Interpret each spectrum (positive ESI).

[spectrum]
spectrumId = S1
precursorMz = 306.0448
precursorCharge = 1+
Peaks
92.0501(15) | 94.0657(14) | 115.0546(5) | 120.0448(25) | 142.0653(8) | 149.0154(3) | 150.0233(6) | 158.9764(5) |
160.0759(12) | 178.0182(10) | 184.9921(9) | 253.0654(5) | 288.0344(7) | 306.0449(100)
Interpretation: Ion C16H14Cl2NO+, likely [M+H]+ of C16H13Cl2NO; structure open. Observed at 310 s.
Fragment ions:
- m/z 92.0501 C6H6N+
- m/z 94.0657 C6H8N+
- m/z 115.0546 C9H7+
- m/z 120.0448 C7H6NO+
- m/z 142.0653 C10H8N+
- m/z 149.0154 C9H6Cl+
- m/z 150.0233 C9H7Cl+•
- m/z 158.9764 C7H5Cl2+
- m/z 160.0759 C10H10NO+
- m/z 184.9921 C9H7Cl2+
- m/z 253.0654 C16H12ClN+•
- m/z 288.0344 C16H12Cl2N+ loss of H2O
- m/z 306.0449 precursor

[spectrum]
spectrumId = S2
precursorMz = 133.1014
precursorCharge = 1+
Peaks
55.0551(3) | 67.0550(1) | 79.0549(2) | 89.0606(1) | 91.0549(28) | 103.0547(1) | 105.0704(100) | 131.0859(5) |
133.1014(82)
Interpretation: Ion formula C10H13+; adduct and structure open. Observed at 227 s.
Fragment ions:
- m/z 91.0549 C7H7+ loss of C3H6
- m/z 105.0704 C8H9+ loss of C2H4
- m/z 133.1014 precursor

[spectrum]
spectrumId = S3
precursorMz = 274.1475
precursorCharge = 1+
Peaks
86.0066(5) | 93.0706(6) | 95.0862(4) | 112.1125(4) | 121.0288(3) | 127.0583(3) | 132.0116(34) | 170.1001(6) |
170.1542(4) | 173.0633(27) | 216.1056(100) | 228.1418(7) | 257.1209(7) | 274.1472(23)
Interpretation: Ion C13H24NO3S+, likely [M+H]+ of C13H23NO3S; structure open. Likely class: Carboxylic acids and derivatives. Observed at 192 s.
Fragment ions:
- m/z 86.0066 C3H4NS+
- m/z 93.0706 C7H9+
- m/z 95.0862 C7H11+
- m/z 132.0116 C4H6NO2S+
- m/z 170.1001 C9H16NS+
- m/z 170.1542 C10H20NO+
- m/z 173.0633 C8H13O2S+
- m/z 216.1056 C10H18NO2S+ loss of C3H6O
- m/z 228.1418 C12H22NOS+ loss of CH2O2
- m/z 257.1209 C13H21O3S+ loss of NH3
- m/z 274.1472 precursor

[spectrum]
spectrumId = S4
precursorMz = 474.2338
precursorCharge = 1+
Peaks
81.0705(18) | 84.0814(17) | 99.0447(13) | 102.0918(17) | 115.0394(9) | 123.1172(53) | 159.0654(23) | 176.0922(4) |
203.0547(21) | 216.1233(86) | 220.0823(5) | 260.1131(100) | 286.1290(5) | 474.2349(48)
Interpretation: Best ion formula, uncertain: C22H36NO10+. Observed at 173 s.
Fragment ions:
- m/z 81.0705 C6H9+
- m/z 84.0814 C5H10N+
- m/z 99.0447 C5H7O2+
- m/z 102.0918 C5H12NO+
- m/z 115.0394 C5H7O3+
- m/z 123.1172 C9H15+
- m/z 159.0654 C7H11O4+
- m/z 216.1233 C10H18NO4+
- m/z 220.0823 C8H14NO6+
- m/z 260.1131 C11H18NO6+
- m/z 286.1290 C13H20NO6+
- m/z 474.2349 precursor

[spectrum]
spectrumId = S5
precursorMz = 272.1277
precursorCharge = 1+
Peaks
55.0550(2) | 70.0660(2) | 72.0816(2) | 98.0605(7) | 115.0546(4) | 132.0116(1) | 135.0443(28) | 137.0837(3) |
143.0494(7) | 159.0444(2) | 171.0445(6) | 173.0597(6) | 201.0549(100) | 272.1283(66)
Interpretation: Formula C16H17NO3, ion [M+H]+. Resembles Piperyline (O=C(C=CC=Cc1ccc2c(c1)OCO2)N1CCCC1) but not peak for peak; possibly an isomer. (Organoheterocyclic compounds > Benzodioxoles). Observed at 296 s.
Fragment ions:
- m/z 98.0605 C5H8NO+
- m/z 115.0546 C9H7+
- m/z 135.0443 C8H7O2+
- m/z 143.0494 C10H7O+
- m/z 159.0444 C10H7O2+
- m/z 171.0445 C11H7O2+
- m/z 173.0597 C11H9O2+ loss of C5H9NO
- m/z 201.0549 C12H9O3+ loss of C4H9N
- m/z 272.1283 precursor

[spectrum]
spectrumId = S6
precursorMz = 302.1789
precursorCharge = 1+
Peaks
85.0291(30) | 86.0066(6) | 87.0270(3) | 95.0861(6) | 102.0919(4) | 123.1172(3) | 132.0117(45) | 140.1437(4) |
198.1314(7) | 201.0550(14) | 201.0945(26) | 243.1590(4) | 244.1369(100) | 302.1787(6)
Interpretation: Ion C15H28NO3S+, likely [M+H]+ of C15H27NO3S; structure open. Likely class: Carboxylic acids and derivatives. Observed at 245 s.
Fragment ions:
- m/z 85.0291 C4H5O2+
- m/z 86.0066 C3H4NS+
- m/z 95.0861 C7H11+
- m/z 132.0117 C4H6NO2S+
- m/z 198.1314 C11H20NS+
- m/z 201.0945 C10H17O2S+
- m/z 244.1369 C12H22NO2S+ loss of C3H6O
- m/z 302.1787 precursor

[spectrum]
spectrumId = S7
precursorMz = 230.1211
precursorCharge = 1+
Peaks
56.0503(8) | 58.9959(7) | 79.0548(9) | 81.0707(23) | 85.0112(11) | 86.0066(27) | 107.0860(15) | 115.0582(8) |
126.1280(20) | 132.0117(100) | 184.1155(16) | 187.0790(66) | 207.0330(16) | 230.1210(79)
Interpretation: Ion formula C11H20NO2S+; adduct and structure open. Likely class: Carboxylic acids and derivatives. Observed at 221 s.
Fragment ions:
- m/z 56.0503 C3H6N+
- m/z 58.9959 C2H3S+
- m/z 79.0548 C6H7+
- m/z 81.0707 C6H9+
- m/z 85.0112 C4H5S+
- m/z 86.0066 C3H4NS+
- m/z 107.0860 C8H11+
- m/z 115.0582 C6H11S+
- m/z 126.1280 C8H16N+
- m/z 132.0117 C4H6NO2S+ loss of C7H14
- m/z 184.1155 C10H18NS+ loss of CH2O2
- m/z 187.0790 C9H15O2S+ loss of C2H5N
- m/z 230.1210 precursor

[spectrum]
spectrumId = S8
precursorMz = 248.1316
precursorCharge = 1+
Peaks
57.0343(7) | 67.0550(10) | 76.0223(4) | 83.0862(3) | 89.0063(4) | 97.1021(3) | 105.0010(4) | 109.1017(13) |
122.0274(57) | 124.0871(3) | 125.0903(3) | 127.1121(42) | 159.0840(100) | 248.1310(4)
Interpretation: Ion C11H22NO3S+, likely [M+H]+ of C11H21NO3S; structure open. Likely class: Carboxylic acids and derivatives. Observed at 185 s.
Candidates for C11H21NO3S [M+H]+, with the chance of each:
- CCCCCC(=O)CCSCC(N)C(=O)O (in silico): 16%
- not listed: 84%
Fragment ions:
- m/z 57.0343 C3H5O+
- m/z 67.0550 C5H7+
- m/z 76.0223 C2H6NS+
- m/z 105.0010 C3H5O2S+
- m/z 109.1017 C8H13+
- m/z 122.0274 C3H8NO2S+
- m/z 127.1121 C8H15O+
- m/z 159.0840 C8H15OS+ loss of C3H7NO2
- m/z 248.1310 precursor

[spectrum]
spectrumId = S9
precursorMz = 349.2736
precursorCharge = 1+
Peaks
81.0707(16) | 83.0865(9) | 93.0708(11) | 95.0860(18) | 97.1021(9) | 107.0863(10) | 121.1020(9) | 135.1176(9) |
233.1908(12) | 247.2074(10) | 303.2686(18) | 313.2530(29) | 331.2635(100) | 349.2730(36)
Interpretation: Ion formula C22H37O3+; adduct and structure open. Observed at 423 s.
Candidates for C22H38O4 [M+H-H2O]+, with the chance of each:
- 7-[2-(3-hydroxydec-1-enyl)-5-oxocyclopentyl]heptanoic acid, CCCCCCCC(O)C=CC1CCC(=O)C1CCCCCCC(=O)O: 12%
- CCCCCC(O)C=CC1CCC(=O)C1CCCCC(C)(C)CC(=O)O: 8%
- not listed: 80%
Fragment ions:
- m/z 81.0707 C6H9+
- m/z 83.0865 C6H11+
- m/z 93.0708 C7H9+
- m/z 95.0860 C7H11+
- m/z 97.1021 C7H13+
- m/z 107.0863 C8H11+
- m/z 121.1020 C9H13+
- m/z 135.1176 C10H15+
- m/z 233.1908 C16H25O+
- m/z 247.2074 C17H27O+
- m/z 303.2686 C21H35O+ loss of CH2O2
- m/z 313.2530 C22H33O+ loss of 2 H2O
- m/z 331.2635 C22H35O2+ loss of H2O
- m/z 349.2730 precursor

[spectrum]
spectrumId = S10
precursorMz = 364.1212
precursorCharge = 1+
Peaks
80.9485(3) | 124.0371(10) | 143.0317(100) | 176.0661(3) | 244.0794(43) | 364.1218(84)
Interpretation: Ion C12H23NNaO10+, likely [M+Na]+ of C12H23NO10; structure open. Observed at 23 s.
Fragment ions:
- m/z 124.0371 C4H7NNaO2+
- m/z 143.0317 C4H8NaO4+
- m/z 244.0794 C8H15NNaO6+
- m/z 364.1218 precursor

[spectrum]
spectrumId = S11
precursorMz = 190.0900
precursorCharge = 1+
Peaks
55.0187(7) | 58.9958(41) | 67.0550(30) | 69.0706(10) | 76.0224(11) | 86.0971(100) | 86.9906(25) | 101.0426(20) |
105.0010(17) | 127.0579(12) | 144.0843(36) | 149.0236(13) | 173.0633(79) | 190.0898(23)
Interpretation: Ion C8H16NO2S+, likely [M+H]+ of C8H15NO2S; structure open. Likely class: Carboxylic acids and derivatives. Observed at 117 s.
Candidates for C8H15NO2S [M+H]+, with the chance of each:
- 2-(2-methylpropyl)-1,3-thiazolidine-4-carboxylic acid, CC(C)CC1NC(C(=O)O)CS1: 35%
- 2-butyl-1,3-thiazolidine-4-carboxylic acid, CCCCC1NC(C(=O)O)CS1: 17%
- 2-butan-2-yl-1,3-thiazolidine-4-carboxylic acid, CCC(C)C1NC(C(=O)O)CS1: 3%
- not listed: 45%
Fragment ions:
- m/z 55.0187 C3H3O+
- m/z 58.9958 C2H3S+
- m/z 67.0550 C5H7+
- m/z 69.0706 C5H9+
- m/z 76.0224 C2H6NS+
- m/z 86.0971 C5H12N+
- m/z 86.9906 C3H3OS+
- m/z 101.0426 C5H9S+ loss of C3H7NO2
- m/z 105.0010 C3H5O2S+ loss of C5H11N
- m/z 127.0579 C7H11S+ loss of CH5NO2
- m/z 144.0843 C7H14NS+ loss of CH2O2
- m/z 173.0633 C8H13O2S+ loss of NH3
- m/z 190.0898 precursor

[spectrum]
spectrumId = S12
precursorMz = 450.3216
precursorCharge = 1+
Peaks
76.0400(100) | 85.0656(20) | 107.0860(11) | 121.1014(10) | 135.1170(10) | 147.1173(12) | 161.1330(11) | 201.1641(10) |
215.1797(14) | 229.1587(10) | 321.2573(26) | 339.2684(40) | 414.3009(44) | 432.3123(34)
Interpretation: C26H43NO5, [M+H]+: Glycoursodeoxycholic acid or an isomer (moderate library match). C12CCC3(C)C(C(C)CCC(=O)NCC(=O)O)CCC3C1C(O)CC1CC(O)CCC12C The isomer glycodeoxycholic acid (CC(CCC(=O)NCC(=O)O)C1CCC2C3CCC4CC(O)CCC4(C)C3CC(O)C12C) fits about as well. Belongs to Steroids and steroid derivatives. Observed at 273 s.
Fragment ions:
- m/z 76.0400 C2H6NO2+
- m/z 85.0656 C5H9O+
- m/z 107.0860 C8H11+
- m/z 121.1014 C9H13+
- m/z 135.1170 C10H15+
- m/z 147.1173 C11H15+
- m/z 161.1330 C12H17+
- m/z 201.1641 C15H21+
- m/z 215.1797 C16H23+
- m/z 229.1587 C16H21O+
- m/z 339.2684 C24H35O+
- m/z 414.3009 C26H40NO3+ loss of 2 H2O
- m/z 432.3123 C26H42NO4+ loss of H2O

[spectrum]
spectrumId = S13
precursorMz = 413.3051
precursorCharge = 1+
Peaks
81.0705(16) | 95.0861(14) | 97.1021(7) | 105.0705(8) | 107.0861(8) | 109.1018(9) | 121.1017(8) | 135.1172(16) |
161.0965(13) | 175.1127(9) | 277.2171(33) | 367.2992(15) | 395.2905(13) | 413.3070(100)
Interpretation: Ion C27H41O3+, likely [M+H]+ of C27H40O3; structure open. Likely class: Steroids and steroid derivatives. Observed at 443 s.
Candidates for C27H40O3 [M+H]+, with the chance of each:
- CC(CCCC(C)C1CCC2C3C=CC4=CC(=O)CCC4(C)C3CCC12C)C(=O)O (in silico): 15%
- COC(=O)CCCCC(C)C1CCC2C3C=CC4=CC(=O)CCC4(C)C3CCC12C: 4%
- not listed: 81%
Fragment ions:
- m/z 81.0705 C6H9+
- m/z 95.0861 C7H11+
- m/z 97.1021 C7H13+
- m/z 105.0705 C8H9+
- m/z 107.0861 C8H11+
- m/z 109.1018 C8H13+
- m/z 121.1017 C9H13+
- m/z 135.1172 C10H15+
- m/z 161.0965 C11H13O+
- m/z 175.1127 C12H15O+
- m/z 277.2171 C18H29O2+
- m/z 413.3070 precursor

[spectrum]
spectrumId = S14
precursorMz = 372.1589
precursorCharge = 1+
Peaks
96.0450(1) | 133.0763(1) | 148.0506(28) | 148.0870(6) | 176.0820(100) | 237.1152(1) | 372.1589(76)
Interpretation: Best structure, with high confidence: Trazodone, O=c1n(CCCN2CCN(c3cccc(Cl)c3)CC2)nc2ccccn12 (C19H22ClN5O, [M+H]+). Likely class: Diazinanes. Observed at 213 s.
Candidates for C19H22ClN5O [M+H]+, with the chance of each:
- Trazodone, O=c1n(CCCN2CCN(c3cccc(Cl)c3)CC2)nc2ccccn12: 100%
- not listed: 0%
Fragment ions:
- m/z 148.0506 C7H6N3O+
- m/z 148.0870 C8H10N3+
- m/z 176.0820 C9H10N3O+
- m/z 372.1589 precursor

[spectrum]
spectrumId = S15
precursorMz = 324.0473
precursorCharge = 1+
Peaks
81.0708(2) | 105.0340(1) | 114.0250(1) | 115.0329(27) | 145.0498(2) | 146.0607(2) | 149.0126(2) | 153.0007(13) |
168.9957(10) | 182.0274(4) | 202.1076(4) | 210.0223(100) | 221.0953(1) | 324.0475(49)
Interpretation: Ion C13H14N3O3S2+, likely [M+H]+ of C13H13N3O3S2; structure open. Observed at 175 s.
Fragment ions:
- m/z 115.0329 C4H7N2S+
- m/z 153.0007 C7H5O2S+
- m/z 168.9957 C7H5O3S+
- m/z 182.0274 C8H8NO2S+
- m/z 210.0223 C9H8NO3S+
- m/z 324.0475 precursor

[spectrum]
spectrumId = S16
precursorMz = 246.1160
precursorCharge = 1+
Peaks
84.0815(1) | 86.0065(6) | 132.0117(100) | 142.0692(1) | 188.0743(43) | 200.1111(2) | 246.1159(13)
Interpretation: Ion C11H20NO3S+, likely [M+H]+ of C11H19NO3S; structure open. Likely class: Carboxylic acids and derivatives. Observed at 63 s.
Fragment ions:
- m/z 86.0065 C3H4NS+
- m/z 132.0117 C4H6NO2S+
- m/z 188.0743 C8H14NO2S+ loss of C3H6O
- m/z 246.1159 precursor

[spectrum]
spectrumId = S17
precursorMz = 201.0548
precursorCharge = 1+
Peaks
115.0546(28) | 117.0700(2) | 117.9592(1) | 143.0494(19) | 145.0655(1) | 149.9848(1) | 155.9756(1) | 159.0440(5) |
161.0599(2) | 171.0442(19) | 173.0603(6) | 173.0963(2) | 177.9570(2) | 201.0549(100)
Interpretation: Ion formula C12H9O3+; adduct and structure open. Likely class: Benzodioxoles. Observed at 321 s.
Fragment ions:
- m/z 115.0546 C9H7+ loss of C3H2O3
- m/z 117.0700 C9H9+ loss of C3O3
- m/z 143.0494 C10H7O+ loss of C2H2O2
- m/z 159.0440 C10H7O2+ loss of C2H2O
- m/z 171.0442 C11H7O2+ loss of CH2O
- m/z 173.0603 C11H9O2+ loss of CO
- m/z 201.0549 precursor

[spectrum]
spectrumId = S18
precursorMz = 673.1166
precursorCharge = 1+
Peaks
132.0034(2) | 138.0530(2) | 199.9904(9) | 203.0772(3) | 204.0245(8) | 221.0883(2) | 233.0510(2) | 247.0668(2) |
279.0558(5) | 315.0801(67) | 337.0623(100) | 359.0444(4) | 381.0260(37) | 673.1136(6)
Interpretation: No confident match or formula. Observed at 24 s.

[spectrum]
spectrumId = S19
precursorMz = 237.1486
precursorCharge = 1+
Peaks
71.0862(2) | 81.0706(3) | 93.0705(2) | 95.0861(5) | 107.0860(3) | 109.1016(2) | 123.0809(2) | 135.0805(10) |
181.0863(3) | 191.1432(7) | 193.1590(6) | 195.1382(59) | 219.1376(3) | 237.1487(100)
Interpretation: Ion formula C14H21O3+; adduct and structure open. Observed at 302 s.
Fragment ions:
- m/z 71.0862 C5H11+
- m/z 81.0706 C6H9+
- m/z 93.0705 C7H9+
- m/z 95.0861 C7H11+
- m/z 107.0860 C8H11+
- m/z 123.0809 C8H11O+
- m/z 135.0805 C9H11O+
- m/z 181.0863 C10H13O3+ loss of C4H8
- m/z 191.1432 C13H19O+ loss of CH2O2
- m/z 193.1590 C13H21O+ loss of CO2
- m/z 195.1382 C12H19O2+ loss of C2H2O
- m/z 237.1487 precursor

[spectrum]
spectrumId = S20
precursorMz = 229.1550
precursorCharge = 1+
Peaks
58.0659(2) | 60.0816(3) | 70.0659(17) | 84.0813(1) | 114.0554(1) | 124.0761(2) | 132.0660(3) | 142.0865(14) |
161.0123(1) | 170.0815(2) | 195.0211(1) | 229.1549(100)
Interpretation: Ion formula C11H21N2O3+; adduct and structure open. Likely class: Carboxylic acids and derivatives. Observed at 29 s.
Candidates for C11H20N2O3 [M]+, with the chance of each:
- Tmap, CC(C(=O)N1CCCC1C(=O)[O-])[N+](C)(C)C: 30%
- not listed: 70%
Fragment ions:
- m/z 58.0659 C3H8N+
- m/z 60.0816 C3H10N+
- m/z 70.0659 C4H8N+
- m/z 84.0813 C5H10N+
- m/z 114.0554 C5H8NO2+
- m/z 124.0761 C7H10NO+
- m/z 132.0660 C5H10NO3+ loss of C6H11N
- m/z 142.0865 C7H12NO2+ loss of C4H9NO
- m/z 170.0815 C8H12NO3+ loss of C3H9N
- m/z 229.1549 precursor

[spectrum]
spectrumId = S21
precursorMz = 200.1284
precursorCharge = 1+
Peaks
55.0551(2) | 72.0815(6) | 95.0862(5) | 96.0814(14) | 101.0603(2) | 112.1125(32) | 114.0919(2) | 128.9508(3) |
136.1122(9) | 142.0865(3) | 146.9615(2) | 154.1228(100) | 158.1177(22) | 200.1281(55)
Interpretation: Ion C10H18NO3+, likely [M+H]+ of C10H17NO3; structure open. Likely class: Carboxylic acids and derivatives. Observed at 204 s.
Candidates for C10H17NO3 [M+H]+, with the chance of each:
- 3-methyl-2-[[(Z)-4-oxopent-2-en-2-yl]amino]butanoic acid, CC(=O)C=C(C)NC(C(=O)O)C(C)C: 45%
- not listed: 55%
Fragment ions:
- m/z 72.0815 C4H10N+
- m/z 95.0862 C7H11+
- m/z 96.0814 C6H10N+
- m/z 112.1125 C7H14N+ loss of C3H4O3
- m/z 136.1122 C9H14N+ loss of CH2O2 + H2O
- m/z 154.1228 C9H16NO+ loss of CH2O2
- m/z 158.1177 C8H16NO2+ loss of C2H2O
- m/z 200.1281 precursor

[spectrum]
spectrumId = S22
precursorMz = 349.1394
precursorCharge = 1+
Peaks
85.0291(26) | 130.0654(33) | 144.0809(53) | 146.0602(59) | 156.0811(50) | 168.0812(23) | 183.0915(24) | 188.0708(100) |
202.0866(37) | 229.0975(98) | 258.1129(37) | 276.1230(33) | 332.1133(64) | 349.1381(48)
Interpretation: Ion formula C17H21N2O6+; adduct and structure open. Observed at 45 s.
Fragment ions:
- m/z 85.0291 C4H5O2+
- m/z 130.0654 C9H8N+
- m/z 144.0809 C10H10N+
- m/z 146.0602 C9H8NO+
- m/z 156.0811 C11H10N+
- m/z 168.0812 C12H10N+
- m/z 183.0915 C12H11N2+
- m/z 188.0708 C11H10NO2+
- m/z 202.0866 C12H12NO2+
- m/z 229.0975 C13H13N2O2+
- m/z 258.1129 C15H16NO3+ loss of C2H5NO3
- m/z 332.1133 C17H18NO6+ loss of NH3
- m/z 349.1381 precursor

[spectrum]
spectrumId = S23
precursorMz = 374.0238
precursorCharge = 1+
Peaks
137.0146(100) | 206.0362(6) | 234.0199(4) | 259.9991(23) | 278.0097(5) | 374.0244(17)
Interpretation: [M+Na]+ of Meloxicam (C14H13N3O4S2); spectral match. Cc1cnc(NC(=O)C2=C(O)c3ccccc3S(=O)(=O)N2C)s1 The isomer Cc1cnc(NC(=O)C2C(=O)c3ccccc3S(=O)(=O)N2C)s1 fits about as well. Compound class: Organoheterocyclic compounds / Benzothiazines. Observed at 295 s.
Fragment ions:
- m/z 137.0146 C4H6N2NaS+
- m/z 234.0199 C9H9NNaO3S+
- m/z 259.9991 C10H7NNaO4S+
- m/z 374.0244 precursor

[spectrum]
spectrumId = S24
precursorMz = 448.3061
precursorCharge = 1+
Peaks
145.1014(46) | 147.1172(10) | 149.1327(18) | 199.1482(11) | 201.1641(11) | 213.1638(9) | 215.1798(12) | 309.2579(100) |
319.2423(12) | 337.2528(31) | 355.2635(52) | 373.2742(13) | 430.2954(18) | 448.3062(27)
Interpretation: Ion formula C26H42NO5+; adduct and structure open. Likely class: Steroids and steroid derivatives. Observed at 288 s.
Fragment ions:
- m/z 145.1014 C11H13+
- m/z 147.1172 C11H15+
- m/z 149.1327 C11H17+
- m/z 199.1482 C15H19+
- m/z 201.1641 C15H21+
- m/z 213.1638 C16H21+
- m/z 215.1798 C16H23+
- m/z 309.2579 C23H33+
- m/z 319.2423 C24H31+
- m/z 337.2528 C24H33O+
- m/z 355.2635 C24H35O2+ loss of C2H7NO3
- m/z 373.2742 C24H37O3+ loss of C2H5NO2
- m/z 430.2954 C26H40NO4+ loss of H2O
- m/z 448.3062 precursor

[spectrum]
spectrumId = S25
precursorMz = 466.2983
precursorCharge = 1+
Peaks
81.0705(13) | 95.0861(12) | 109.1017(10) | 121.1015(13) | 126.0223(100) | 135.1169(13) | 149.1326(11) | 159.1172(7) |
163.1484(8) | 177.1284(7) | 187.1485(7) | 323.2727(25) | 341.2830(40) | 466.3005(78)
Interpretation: [M+H-H2O]+ of Taurolithocholic acid (C26H45NO5S); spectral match. O=S(=O)(O)CCN=C(O)CCC(C)C1CCC2C3CCC4CC(O)CCC4(C)C3CCC12C. Class: Steroids and steroid derivatives. Observed at 263 s.
Fragment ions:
- m/z 81.0705 C6H9+
- m/z 95.0861 C7H11+
- m/z 109.1017 C8H13+
- m/z 121.1015 C9H13+
- m/z 126.0223 C2H8NO3S+
- m/z 135.1169 C10H15+
- m/z 149.1326 C11H17+
- m/z 159.1172 C12H15+
- m/z 163.1484 C12H19+
- m/z 177.1284 C12H17O+
- m/z 187.1485 C14H19+
- m/z 466.3005 precursor

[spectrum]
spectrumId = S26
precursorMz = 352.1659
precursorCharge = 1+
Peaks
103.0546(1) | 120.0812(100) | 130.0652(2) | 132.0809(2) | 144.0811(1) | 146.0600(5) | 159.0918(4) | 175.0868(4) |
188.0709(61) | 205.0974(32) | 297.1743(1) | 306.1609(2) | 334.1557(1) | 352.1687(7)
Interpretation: [M+H]+ of H-phe-trp-oh (C20H21N3O3); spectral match. C(=O)(O)C(Cc1c[nH]c2ccccc12)NC(=O)C(N)Cc1ccccc1 Regioisomers cannot be ruled out by MS2. Compound class: Carboxylic acids and derivatives. Observed at 187 s.
Fragment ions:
- m/z 103.0546 C8H7+
- m/z 120.0812 C8H10N+ phenylalanine immonium
- m/z 130.0652 C9H8N+ indolylmethyl (quinolinium)
- m/z 146.0600 C9H8NO+
- m/z 159.0918 C10H11N2+ tryptophan immonium
- m/z 175.0868 C10H11N2O+
- m/z 188.0709 C11H10NO2+
- m/z 205.0974 C11H13N2O2+
- m/z 306.1609 C19H20N3O+ loss of CH2O2
- m/z 352.1687 precursor

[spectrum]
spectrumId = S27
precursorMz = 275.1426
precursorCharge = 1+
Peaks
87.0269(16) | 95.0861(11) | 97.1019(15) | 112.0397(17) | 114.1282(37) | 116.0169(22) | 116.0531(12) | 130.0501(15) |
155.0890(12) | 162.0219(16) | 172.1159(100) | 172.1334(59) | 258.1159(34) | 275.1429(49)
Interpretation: Ion C12H23N2O3S+, likely [M+H]+ of C12H22N2O3S; structure open. Likely class: Carboxylic acids and derivatives. Observed at 233 s.
Candidates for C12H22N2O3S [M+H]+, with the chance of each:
- CCCCCCC1NC(C(=O)NCC(=O)O)CS1 (in silico): 19%
- not listed: 81%
Fragment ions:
- m/z 87.0269 C4H7S+
- m/z 95.0861 C7H11+
- m/z 97.1019 C7H13+
- m/z 112.0397 C5H6NO2+
- m/z 114.1282 C7H16N+
- m/z 116.0169 C4H6NOS+
- m/z 116.0531 C5H10NS+
- m/z 130.0501 C5H8NO3+
- m/z 155.0890 C9H15S+
- m/z 162.0219 C5H8NO3S+
- m/z 172.1159 C9H18NS+
- m/z 172.1334 C9H18NO2+
- m/z 258.1159 C12H20NO3S+ loss of NH3
- m/z 275.1429 precursor

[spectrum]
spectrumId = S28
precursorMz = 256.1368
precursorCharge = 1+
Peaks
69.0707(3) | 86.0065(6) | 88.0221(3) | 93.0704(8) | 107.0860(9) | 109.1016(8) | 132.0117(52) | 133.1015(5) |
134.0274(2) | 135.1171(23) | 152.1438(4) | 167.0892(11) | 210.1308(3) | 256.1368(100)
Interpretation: Ion formula C13H22NO2S+; adduct and structure open. Likely class: Carboxylic acids and derivatives. Observed at 230 s.
Fragment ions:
- m/z 69.0707 C5H9+
- m/z 86.0065 C3H4NS+
- m/z 88.0221 C3H6NS+
- m/z 93.0704 C7H9+
- m/z 107.0860 C8H11+
- m/z 109.1016 C8H13+
- m/z 132.0117 C4H6NO2S+
- m/z 133.1015 C10H13+
- m/z 134.0274 C4H8NO2S+
- m/z 135.1171 C10H15+
- m/z 152.1438 C10H18N+
- m/z 167.0892 C10H15S+ loss of C3H7NO2
- m/z 256.1368 precursor

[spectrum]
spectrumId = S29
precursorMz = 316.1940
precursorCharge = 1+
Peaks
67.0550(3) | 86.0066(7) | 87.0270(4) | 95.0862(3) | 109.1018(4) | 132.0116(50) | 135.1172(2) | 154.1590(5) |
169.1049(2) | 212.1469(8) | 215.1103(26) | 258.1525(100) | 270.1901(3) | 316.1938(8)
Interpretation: Ion C16H30NO3S+, likely [M+H]+ of C16H29NO3S; structure open. Likely class: Carboxylic acids and derivatives. Observed at 267 s.
Fragment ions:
- m/z 86.0066 C3H4NS+
- m/z 109.1018 C8H13+
- m/z 132.0116 C4H6NO2S+
- m/z 154.1590 C10H20N+
- m/z 212.1469 C12H22NS+
- m/z 215.1103 C11H19O2S+
- m/z 258.1525 C13H24NO2S+ loss of C3H6O
- m/z 316.1938 precursor

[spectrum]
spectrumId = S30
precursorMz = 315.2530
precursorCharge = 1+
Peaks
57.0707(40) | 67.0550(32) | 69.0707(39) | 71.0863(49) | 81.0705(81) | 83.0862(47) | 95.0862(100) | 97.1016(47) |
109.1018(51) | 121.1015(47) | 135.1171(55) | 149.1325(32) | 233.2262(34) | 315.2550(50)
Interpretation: Ion C18H35O4+, likely [M+H]+ of C18H34O4; structure open. Observed at 395 s.
Fragment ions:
- m/z 57.0707 C4H9+
- m/z 67.0550 C5H7+
- m/z 69.0707 C5H9+
- m/z 71.0863 C5H11+
- m/z 81.0705 C6H9+
- m/z 83.0862 C6H11+
- m/z 95.0862 C7H11+
- m/z 97.1016 C7H13+
- m/z 109.1018 C8H13+
- m/z 121.1015 C9H13+
- m/z 135.1171 C10H15+
- m/z 149.1325 C11H17+
- m/z 315.2550 precursor

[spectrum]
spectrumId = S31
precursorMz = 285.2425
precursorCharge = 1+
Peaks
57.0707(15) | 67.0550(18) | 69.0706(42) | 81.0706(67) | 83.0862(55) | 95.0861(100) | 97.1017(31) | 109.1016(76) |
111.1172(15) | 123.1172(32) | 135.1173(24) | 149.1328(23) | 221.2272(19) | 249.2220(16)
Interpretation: Ion formula C17H33O3+; adduct and structure open. Observed at 399 s.
Fragment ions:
- m/z 57.0707 C4H9+
- m/z 67.0550 C5H7+
- m/z 69.0706 C5H9+
- m/z 81.0706 C6H9+
- m/z 83.0862 C6H11+
- m/z 95.0861 C7H11+
- m/z 97.1017 C7H13+
- m/z 109.1016 C8H13+
- m/z 111.1172 C8H15+
- m/z 123.1172 C9H15+
- m/z 135.1173 C10H15+
- m/z 149.1328 C11H17+
- m/z 221.2272 C16H29+ loss of CH2O2 + H2O
- m/z 249.2220 C17H29O+ loss of 2 H2O

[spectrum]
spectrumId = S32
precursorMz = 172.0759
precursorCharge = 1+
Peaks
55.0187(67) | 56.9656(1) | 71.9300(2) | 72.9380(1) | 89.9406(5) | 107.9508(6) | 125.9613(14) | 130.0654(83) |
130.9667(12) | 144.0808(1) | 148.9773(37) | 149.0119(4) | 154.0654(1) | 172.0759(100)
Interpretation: Ion formula C11H10NO+; adduct and structure open. Likely class: Indoles and derivatives. Observed at 228 s.
Fragment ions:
- m/z 55.0187 C3H3O+
- m/z 130.0654 C9H8N+ loss of C2H2O
- m/z 172.0759 precursor

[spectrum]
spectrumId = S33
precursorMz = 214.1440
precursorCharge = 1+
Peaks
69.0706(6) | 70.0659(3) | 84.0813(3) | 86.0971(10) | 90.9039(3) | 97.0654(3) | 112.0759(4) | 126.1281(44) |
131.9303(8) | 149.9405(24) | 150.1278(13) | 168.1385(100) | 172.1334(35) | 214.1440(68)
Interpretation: Ion C11H20NO3+, likely [M+H]+ of C11H19NO3; structure open. Likely class: Carboxylic acids and derivatives. Observed at 238 s.
Candidates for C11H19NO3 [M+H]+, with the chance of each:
- 4-methyl-2-[[(Z)-4-oxopent-2-en-2-yl]amino]pentanoic acid, CC(=O)C=C(C)NC(CC(C)C)C(=O)O: 30%
- CCC(C)C(NC(C)=CC(C)=O)C(=O)O (in silico): 3%
- not listed: 67%
Fragment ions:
- m/z 69.0706 C5H9+
- m/z 86.0971 C5H12N+
- m/z 126.1281 C8H16N+ loss of C3H4O3
- m/z 150.1278 C10H16N+ loss of CH2O2 + H2O
- m/z 168.1385 C10H18NO+ loss of CH2O2
- m/z 172.1334 C9H18NO2+ loss of C2H2O
- m/z 214.1440 precursor

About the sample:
Source: Homo sapiens
Mass spectrometer: Q Exactive
Method: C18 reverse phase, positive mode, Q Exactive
Extract: methanol-water (4:1)
Clinical group: Alzheimer's disease or chronic illness
Material: blood plasma
Title: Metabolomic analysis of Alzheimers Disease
